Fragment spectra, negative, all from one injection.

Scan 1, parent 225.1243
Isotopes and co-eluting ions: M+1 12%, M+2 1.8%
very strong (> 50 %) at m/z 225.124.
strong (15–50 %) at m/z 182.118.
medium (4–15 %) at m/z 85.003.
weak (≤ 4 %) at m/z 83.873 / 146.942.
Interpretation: Likely formula C11H18N2O3 ([M-H]-, ion C11H17N2O3-). Estimated probability 0.92. Retention time: 0.0 min. Collision energy 32.5.
Candidates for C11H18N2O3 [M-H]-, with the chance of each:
  0.48 pentobarbital, CCCC(C)C1(CC)C(=O)NC(=O)NC1=O
  0.03 5-ethyl-5-pentyl-1,3-diazinane-2,4,6-trione, CCCCCC1(CC)C(=O)NC(=O)NC1=O
  0.03 5-ethyl-5-pentan-3-yl-1,3-diazinane-2,4,6-trione, CCC(CC)C1(CC)C(=O)NC(=O)NC1=O
  0.46 something else
Peaks:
  225.124: precursor
  182.118: C10H16NO2- (HNCO lost)

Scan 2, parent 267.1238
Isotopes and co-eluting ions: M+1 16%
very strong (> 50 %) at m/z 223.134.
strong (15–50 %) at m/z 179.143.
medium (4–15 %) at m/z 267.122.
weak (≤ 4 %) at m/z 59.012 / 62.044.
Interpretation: Likely formula C14H20O5 ([M-H]-, ion C14H19O5-). Estimated probability 0.92. Retention time: 0.3 min. Collision energy 32.5.
Candidates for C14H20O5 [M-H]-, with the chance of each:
  0.16 CCCCCc1oc(CCC(=O)O)c(C(=O)O)c1C
  0.84 something else
Peaks:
  267.122: precursor
  223.134: C13H19O3- (CO2 lost)
  179.143: C12H19O- (C2O4 lost)

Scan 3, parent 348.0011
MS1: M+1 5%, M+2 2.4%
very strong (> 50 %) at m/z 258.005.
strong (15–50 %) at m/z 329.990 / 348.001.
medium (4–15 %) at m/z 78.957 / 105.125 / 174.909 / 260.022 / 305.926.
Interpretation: No annotation. Retention time: 0.5 min. Collision energy 32.5.

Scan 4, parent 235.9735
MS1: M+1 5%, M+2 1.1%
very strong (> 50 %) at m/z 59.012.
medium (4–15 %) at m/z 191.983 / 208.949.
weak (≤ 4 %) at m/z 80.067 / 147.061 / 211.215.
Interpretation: No confident match or formula. Retention time: 1.5 min. Collision energy 32.5.

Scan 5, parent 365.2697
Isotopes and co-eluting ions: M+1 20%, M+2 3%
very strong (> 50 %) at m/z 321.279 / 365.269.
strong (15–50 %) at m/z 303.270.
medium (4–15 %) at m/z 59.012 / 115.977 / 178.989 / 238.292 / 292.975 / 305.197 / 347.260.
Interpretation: Likely formula C22H38O4 ([M-H]-, ion C22H37O4-). Estimated probability 0.94. Retention time: 1.7 min. Collision energy 32.5.
Peaks:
  365.269: precursor
  321.279: C21H37O2- (CO2 lost)

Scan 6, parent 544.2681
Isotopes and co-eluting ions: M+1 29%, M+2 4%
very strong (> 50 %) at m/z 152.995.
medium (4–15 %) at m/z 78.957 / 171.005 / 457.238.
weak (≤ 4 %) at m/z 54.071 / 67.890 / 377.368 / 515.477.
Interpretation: No annotation. Retention time: 1.7 min. Collision energy 32.5.

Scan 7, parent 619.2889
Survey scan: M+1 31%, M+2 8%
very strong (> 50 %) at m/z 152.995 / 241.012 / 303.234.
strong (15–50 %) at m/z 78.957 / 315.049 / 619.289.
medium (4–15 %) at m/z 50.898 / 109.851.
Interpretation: Lipid: LPI 20:4 (C29H49O12P, [M-H]-). Retention time: 1.8 min. Collision energy 32.5.
Peaks:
  619.289: precursor
  315.049: C9H16O10P-
  241.012: C6H10O8P-
  152.995: C3H6O5P-

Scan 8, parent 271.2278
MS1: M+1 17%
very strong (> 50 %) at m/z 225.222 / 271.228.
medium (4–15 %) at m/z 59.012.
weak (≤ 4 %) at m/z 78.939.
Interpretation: Ion formula C16H31O3-; adduct and structure open. Class: Fatty Acyls. Estimated probability 1.00. Retention time: 1.8 min. Collision energy 32.5.
Peaks:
  271.228: precursor
  225.222: C15H29O- (CH2O2 lost)

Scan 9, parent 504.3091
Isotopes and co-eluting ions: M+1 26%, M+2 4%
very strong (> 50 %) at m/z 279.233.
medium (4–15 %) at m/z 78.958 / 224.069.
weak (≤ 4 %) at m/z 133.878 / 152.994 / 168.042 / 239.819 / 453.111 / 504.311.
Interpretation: Likely formula C25H48NO7P ([M-H]-, ion C25H47NO7P-). Class: Glycerophospholipids. Estimated probability 0.99. Retention time: 2.0 min. Collision energy 32.5.
Candidates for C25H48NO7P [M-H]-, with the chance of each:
  0.13 CCCCCC=CCC=CCCCCCCCC(=O)OCC(O)COP(=O)(O)OCCN(C)C (in silico)
  0.13 CCCCCC=CCC=CCCCCCCCC(=O)OC(CO)COP(=O)(O)OCCN(C)C
  0.74 something else
Peaks:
  504.311: precursor
  279.233: C18H31O2-
  224.069: C7H15NO5P-

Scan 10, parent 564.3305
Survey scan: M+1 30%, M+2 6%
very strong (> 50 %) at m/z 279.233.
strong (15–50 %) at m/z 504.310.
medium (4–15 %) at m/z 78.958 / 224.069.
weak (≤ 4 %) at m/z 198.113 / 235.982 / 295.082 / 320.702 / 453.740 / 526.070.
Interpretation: [M+HCOO]- of LPC 18:2, C26H50NO7P (rule-based lipid annotation). Retention time: 2.0 min. Collision energy 32.5.
Peaks:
  504.310: C25H47NO7P- (C2H4O2 lost)
  279.233: C18H31O2-
  224.069: C7H15NO5P-

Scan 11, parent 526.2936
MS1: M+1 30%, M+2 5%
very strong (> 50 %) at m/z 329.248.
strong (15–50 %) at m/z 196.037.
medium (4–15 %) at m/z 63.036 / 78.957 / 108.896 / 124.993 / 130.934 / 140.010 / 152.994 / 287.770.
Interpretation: LPE 22:5, C27H46NO7P, [M-H]-; lysophosphatidylethanolamine by its class-specific fragments. The chain is known only by its carbons and double bonds. Retention time: 2.1 min. Collision energy 32.5.
Peaks:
  329.248: C22H33O2-
  196.037: C5H11NO5P-

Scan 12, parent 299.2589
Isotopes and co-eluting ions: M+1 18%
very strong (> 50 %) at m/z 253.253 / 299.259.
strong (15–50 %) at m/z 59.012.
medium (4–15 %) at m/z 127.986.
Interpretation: Ion formula C18H35O3-; adduct and structure open. Class: Fatty Acyls. Estimated probability 1.00. Retention time: 2.1 min. Collision energy 32.5.
Peaks:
  299.259: precursor
  253.253: C17H33O- (CH2O2 lost)

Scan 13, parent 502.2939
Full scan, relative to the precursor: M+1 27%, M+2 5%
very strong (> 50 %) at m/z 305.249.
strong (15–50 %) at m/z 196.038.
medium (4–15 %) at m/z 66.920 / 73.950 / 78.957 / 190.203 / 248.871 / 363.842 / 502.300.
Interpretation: LPE 20:3, C25H46NO7P, [M-H]-; lysophosphatidylethanolamine by its class-specific fragments. Retention time: 2.2 min. Collision energy 32.5.
Peaks:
  305.249: C20H33O2-
  196.038: C5H11NO5P-

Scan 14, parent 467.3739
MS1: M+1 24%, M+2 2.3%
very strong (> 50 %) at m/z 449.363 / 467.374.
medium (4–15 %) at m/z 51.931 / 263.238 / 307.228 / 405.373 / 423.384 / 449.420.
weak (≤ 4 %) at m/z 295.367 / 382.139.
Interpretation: Likely formula C28H52O5 ([M-H]-, ion C28H51O5-). Estimated probability 0.96. Retention time: 2.2 min. Collision energy 32.5.
Peaks:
  467.374: precursor
  449.363: C28H49O4- (H2O lost)
  423.384: C27H51O3- (CO2 lost)
  405.373: C27H49O2- (CH2O3 lost)
  307.228: C19H31O3-
  263.238: C18H31O-

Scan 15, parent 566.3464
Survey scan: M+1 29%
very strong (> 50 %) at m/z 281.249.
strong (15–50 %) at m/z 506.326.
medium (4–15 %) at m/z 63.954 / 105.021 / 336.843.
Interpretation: Fragments are those of a lysophosphatidylcholine. Mass fits LPC 18:1, C26H52NO7P, as [M+HCOO]-. The chain is known only by its carbons and double bonds. Retention time: 2.2 min. Collision energy 32.5.
Peaks:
  506.326: C25H49NO7P- (C2H4O2 lost)
  281.249: C18H33O2-

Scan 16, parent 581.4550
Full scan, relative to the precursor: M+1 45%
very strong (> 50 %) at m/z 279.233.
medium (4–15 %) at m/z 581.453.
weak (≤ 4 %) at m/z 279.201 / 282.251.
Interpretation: Ion formula C36H62NaO4-; adduct and structure open. Another ion of the same compound would help confirm this. Estimated probability 0.95. Retention time: 2.3 min. Collision energy 32.5.
Peaks:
  581.453: precursor
  279.233: C18H31O2-

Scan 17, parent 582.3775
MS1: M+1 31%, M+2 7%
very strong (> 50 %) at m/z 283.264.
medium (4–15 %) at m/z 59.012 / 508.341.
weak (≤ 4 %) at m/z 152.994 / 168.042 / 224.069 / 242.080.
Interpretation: LPC 18:0, C26H54NO7P, [M+CH3COO]- (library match). The spectrum gives chain length, not branching or attachment site. Belongs to lysophosphatidylcholine. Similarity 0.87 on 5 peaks. Retention time: 2.3 min. Collision energy 32.5.
Peaks:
  283.264: C18H35O2-
  242.080: C7H17NO6P-
  224.069: C7H15NO5P-
  168.042: C4H11NO4P-

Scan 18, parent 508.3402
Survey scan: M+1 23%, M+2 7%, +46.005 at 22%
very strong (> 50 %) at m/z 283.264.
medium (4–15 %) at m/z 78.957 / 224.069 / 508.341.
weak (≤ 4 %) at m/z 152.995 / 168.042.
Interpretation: Likely formula C25H52NO7P ([M-H]-, ion C25H51NO7P-). Class: Glycerophospholipids. Estimated probability 0.99. Retention time: 2.4 min. Collision energy 32.5.
Candidates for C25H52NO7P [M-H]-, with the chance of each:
  0.47 CCCCCCCCCCCCCCCCCC(=O)OCC(O)COP(=O)(O)OCCN(C)C
  0.53 something else
Peaks:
  508.341: precursor
  283.264: C18H35O2-
  224.069: C7H15NO5P-

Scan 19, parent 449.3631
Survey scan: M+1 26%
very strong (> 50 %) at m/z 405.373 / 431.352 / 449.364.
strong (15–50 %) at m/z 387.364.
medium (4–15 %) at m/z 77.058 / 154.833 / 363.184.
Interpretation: Likely formula C28H50O4 ([M-H]-, ion C28H49O4-). Class: Fatty Acyls. Estimated probability 0.97. Retention time: 2.5 min. Collision energy 32.5.
Peaks:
  449.364: precursor
  431.352: C28H47O3- (H2O lost)
  405.373: C27H49O2- (CO2 lost)

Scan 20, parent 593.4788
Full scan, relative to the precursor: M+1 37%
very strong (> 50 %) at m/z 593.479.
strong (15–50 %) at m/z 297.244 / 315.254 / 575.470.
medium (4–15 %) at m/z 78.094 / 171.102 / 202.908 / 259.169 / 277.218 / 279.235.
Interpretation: Ion formula C36H65O6-; adduct and structure open. Estimated probability 0.94. Retention time: 2.5 min. Collision energy 32.5.
Peaks:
  593.479: precursor
  315.254: C18H35O4-
  297.244: C18H33O3-
  277.218: C18H29O2-
  259.169: C17H23O2-
  171.102: C9H15O3-

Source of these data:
Sample origin: Homo sapiens
Mass spectrometer: Thermo Q Exactive Orbitrap
Method: reversed-phase C18, negative mode
Clinical group: healthy control
Extract: methanol
Material: whole blood
Sample: chromatography: Reversed phase; Phenomenex Kinetex C18 (30 x 2.1mm,1.7um); disease state: Healthy control
Study: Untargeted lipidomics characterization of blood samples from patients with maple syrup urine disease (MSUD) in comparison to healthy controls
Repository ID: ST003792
